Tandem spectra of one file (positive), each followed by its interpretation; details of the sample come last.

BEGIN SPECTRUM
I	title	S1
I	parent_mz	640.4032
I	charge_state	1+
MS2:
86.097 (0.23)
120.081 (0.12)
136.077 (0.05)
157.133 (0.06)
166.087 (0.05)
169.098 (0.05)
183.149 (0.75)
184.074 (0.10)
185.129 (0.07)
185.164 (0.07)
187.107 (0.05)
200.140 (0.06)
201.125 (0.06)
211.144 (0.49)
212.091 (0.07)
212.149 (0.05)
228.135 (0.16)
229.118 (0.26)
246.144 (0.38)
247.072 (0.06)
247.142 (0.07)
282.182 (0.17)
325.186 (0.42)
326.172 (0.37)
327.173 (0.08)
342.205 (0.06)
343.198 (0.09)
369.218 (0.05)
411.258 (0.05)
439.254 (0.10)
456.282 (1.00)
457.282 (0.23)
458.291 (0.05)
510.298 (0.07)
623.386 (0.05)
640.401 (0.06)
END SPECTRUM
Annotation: C30H54N7O8+; most likely C30H53N7O8 as [M+H]+. No structure assigned. Likely class: Polypeptides. Retention time: 255 s.
Assigned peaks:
640.401 C30H54N7O8+ precursor
456.282 C21H38N5O6+
439.254 C21H35N4O6+
343.198 C15H27N4O5+
282.182 C14H24N3O3+
246.144 C10H20N3O4+
229.118 C10H17N2O4+
228.135 C10H18N3O3+
212.091 C10H14NO4+
211.144 C11H19N2O2+
201.125 C9H17N2O3+
200.140 C9H18N3O2+
185.164 C10H21N2O+
185.129 C9H17N2O2+
183.149 C10H19N2O+
169.098 C8H13N2O2+
166.087 C9H12NO2+
157.133 C8H17N2O+
136.077 C8H10NO+
120.081 C8H10N+
86.097 C5H12N+

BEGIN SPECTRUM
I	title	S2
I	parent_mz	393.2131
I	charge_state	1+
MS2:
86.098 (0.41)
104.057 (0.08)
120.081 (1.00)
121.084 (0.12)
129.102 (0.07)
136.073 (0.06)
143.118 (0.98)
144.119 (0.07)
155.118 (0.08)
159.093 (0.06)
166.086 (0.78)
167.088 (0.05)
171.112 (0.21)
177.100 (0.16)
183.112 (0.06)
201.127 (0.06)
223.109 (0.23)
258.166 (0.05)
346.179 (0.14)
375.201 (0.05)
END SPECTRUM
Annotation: C19H29N4O5+; most likely C19H28N4O5 as [M+H]+. No structure assigned. Likely class: Polypeptides. Retention time: 243 s.
Assigned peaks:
375.201 C19H27N4O4+ loss of H2O
223.109 C11H15N2O3+
201.127 C14H17O+
183.112 C9H15N2O2+
171.112 C8H15N2O2+
166.086 C9H12NO2+
155.118 C8H15N2O+
143.118 C7H15N2O+
136.073 C3H10N3O3+
129.102 C6H13N2O+
120.081 C8H10N+

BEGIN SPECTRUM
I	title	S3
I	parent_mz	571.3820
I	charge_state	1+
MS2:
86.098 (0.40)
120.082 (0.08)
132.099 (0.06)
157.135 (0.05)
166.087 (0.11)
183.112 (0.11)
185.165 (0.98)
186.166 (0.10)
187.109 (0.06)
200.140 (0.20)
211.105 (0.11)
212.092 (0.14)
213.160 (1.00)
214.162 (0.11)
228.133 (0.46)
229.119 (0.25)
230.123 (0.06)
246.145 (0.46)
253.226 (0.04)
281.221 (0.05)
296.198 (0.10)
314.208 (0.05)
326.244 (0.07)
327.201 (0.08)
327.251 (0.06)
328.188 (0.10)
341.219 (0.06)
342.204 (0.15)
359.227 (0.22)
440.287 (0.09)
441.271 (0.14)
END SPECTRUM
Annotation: C27H51N6O7+; most likely C27H50N6O7 as [M+H]+. No structure assigned. Likely class: Carboxylic acids and derivatives. Retention time: 256 s.
Assigned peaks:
441.271 C21H37N4O6+
440.287 C21H38N5O5+
359.227 C16H31N4O5+
341.219 C16H29N4O4+
328.188 C15H26N3O5+
327.251 C15H31N6O2+
326.244 C17H32N3O3+
314.208 C15H28N3O4+
281.221 C16H29N2O2+
246.145 C10H20N3O4+
213.160 C11H21N2O2+
200.140 C9H18N3O2+
187.109 C8H15N2O3+
185.165 C10H21N2O+
183.112 C9H15N2O2+
166.087 C9H12NO2+

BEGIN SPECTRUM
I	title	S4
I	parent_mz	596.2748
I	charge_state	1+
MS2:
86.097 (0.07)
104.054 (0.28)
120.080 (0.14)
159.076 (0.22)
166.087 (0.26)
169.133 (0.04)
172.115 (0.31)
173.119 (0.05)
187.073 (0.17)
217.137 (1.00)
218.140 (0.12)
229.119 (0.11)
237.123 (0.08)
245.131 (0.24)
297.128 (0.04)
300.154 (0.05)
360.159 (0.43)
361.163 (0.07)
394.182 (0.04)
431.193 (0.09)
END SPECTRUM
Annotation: C27H42N5O8S+; most likely C27H41N5O8S as [M+H]+. No structure assigned. Retention time: 252 s.
Structure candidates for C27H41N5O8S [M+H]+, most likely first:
CSCCC(N)C(=O)NC(CC(C)C)C(=O)NC(CC(=O)O)C(=O)NC(C)C(=O)NC(Cc1ccccc1)C(=O)O (in silico) (19%)
something else (81%)
Assigned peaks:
431.193 C21H27N4O6+
394.182 C24H28NO2S+
360.159 C15H26N3O5S+
237.123 C12H17N2O3+
229.119 C10H17N2O4+
217.137 C10H21N2OS+
172.115 C9H18NS+
169.133 C9H17N2O+
166.087 C9H12NO2+
159.076 C6H11N2O3+
120.080 C8H10N+
86.097 C5H12N+

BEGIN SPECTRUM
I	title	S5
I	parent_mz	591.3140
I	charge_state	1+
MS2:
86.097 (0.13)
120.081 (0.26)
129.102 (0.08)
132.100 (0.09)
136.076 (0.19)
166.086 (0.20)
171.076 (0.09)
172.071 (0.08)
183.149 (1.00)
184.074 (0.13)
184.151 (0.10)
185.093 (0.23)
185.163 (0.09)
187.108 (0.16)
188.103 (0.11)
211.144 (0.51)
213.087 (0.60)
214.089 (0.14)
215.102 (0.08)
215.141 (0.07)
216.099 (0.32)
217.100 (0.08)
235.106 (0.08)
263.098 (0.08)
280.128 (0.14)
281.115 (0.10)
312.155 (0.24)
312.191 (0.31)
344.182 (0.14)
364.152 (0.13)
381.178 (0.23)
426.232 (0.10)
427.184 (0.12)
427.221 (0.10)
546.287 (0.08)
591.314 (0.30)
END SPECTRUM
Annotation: C28H43N6O8+; most likely C28H42N6O8 as [M+H]+. No structure assigned. Likely class: Polypeptides. Retention time: 236 s.
Assigned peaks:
591.314 C28H43N6O8+ precursor
427.184 C18H27N4O8+
381.178 C17H25N4O6+
344.182 C15H26N3O6+
312.155 C14H22N3O5+
281.115 C14H13N6O+
263.098 C8H15N4O6+
216.099 C8H14N3O4+
215.102 C9H15N2O4+
213.087 C9H13N2O4+
211.144 C11H19N2O2+
188.103 C7H14N3O3+
187.108 C8H15N2O3+
185.093 C8H13N2O3+
183.149 C10H19N2O+
172.071 C6H10N3O3+
171.076 C7H11N2O3+
166.086 C9H12NO2+
136.076 C8H10NO+
129.102 C6H13N2O+
120.081 C8H10N+
86.097 C5H12N+

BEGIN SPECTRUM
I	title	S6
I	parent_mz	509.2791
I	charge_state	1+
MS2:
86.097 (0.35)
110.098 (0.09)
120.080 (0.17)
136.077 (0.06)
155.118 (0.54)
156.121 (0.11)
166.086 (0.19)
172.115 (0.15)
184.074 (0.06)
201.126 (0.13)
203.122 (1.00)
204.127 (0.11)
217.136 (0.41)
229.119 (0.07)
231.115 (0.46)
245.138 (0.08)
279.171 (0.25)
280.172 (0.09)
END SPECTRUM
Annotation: C25H41N4O5S+; most likely C25H40N4O5S as [M+H]+. No structure assigned. Retention time: 262 s.
Assigned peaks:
279.171 C15H23N2O3+
245.138 C12H21O5+
229.119 C10H17N2O4+
217.136 C10H21N2OS+
203.122 C9H19N2OS+
172.115 C9H18NS+
166.086 C9H12NO2+
155.118 C8H15N2O+
136.077 C8H10NO+
120.080 C8H10N+
86.097 C5H12N+

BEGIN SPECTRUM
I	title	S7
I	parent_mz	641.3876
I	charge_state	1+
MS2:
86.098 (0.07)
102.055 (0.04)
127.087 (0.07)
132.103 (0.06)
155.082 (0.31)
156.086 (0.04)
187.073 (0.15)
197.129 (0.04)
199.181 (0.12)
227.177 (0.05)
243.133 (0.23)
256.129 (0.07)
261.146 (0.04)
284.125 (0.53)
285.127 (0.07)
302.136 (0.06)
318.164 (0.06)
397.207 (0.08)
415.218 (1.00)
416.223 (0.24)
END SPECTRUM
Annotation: C30H53N6O9+; most likely C30H52N6O9 as [M+H]+. No structure assigned. Retention time: 249 s.
Assigned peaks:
415.218 C18H31N4O7+
397.207 C18H29N4O6+
318.164 C8H24N5O8+
302.136 C12H20N3O6+
284.125 C12H18N3O5+
261.146 C12H17N6O+
256.129 C11H18N3O4+
243.133 C11H19N2O4+
199.181 C11H23N2O+
197.129 C10H17N2O2+
187.073 C8H7N6+
155.082 C7H11N2O2+
127.087 C6H11N2O+
102.055 C4H8NO2+

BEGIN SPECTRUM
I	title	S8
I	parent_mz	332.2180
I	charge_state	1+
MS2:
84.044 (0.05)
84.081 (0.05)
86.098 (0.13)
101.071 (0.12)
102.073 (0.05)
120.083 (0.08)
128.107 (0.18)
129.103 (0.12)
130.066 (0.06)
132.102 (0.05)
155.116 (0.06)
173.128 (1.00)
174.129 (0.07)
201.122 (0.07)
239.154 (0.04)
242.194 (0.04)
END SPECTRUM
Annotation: C15H30N3O5+; most likely C15H29N3O5 as [M+H]+. No structure assigned. Likely class: Carboxylic acids and derivatives. Retention time: 216 s.
Assigned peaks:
201.122 C9H17N2O3+
173.128 C8H17N2O2+
132.102 C6H14NO2+
130.066 C9H8N+
129.103 C6H13N2O+
128.107 C7H14NO+
101.071 C4H9N2O+
84.081 C5H10N+
84.044 C4H6NO+

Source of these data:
Source: Kyphosus sandwicensis
MS platform: maXis
Preparation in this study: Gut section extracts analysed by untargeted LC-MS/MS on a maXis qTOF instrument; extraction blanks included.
Study design: Untargeted metabolomics of gut sections from Kyphosus fish fed monodiets of seaweeds (Sargassum, Gracilaria or a mixture) in captivity, compared with wild-caught fish. The design compares diets and gut sections.
Run details: setting: farmed; treatment: mixed Sargassum and Gracilaria diet; material: stomach
Title: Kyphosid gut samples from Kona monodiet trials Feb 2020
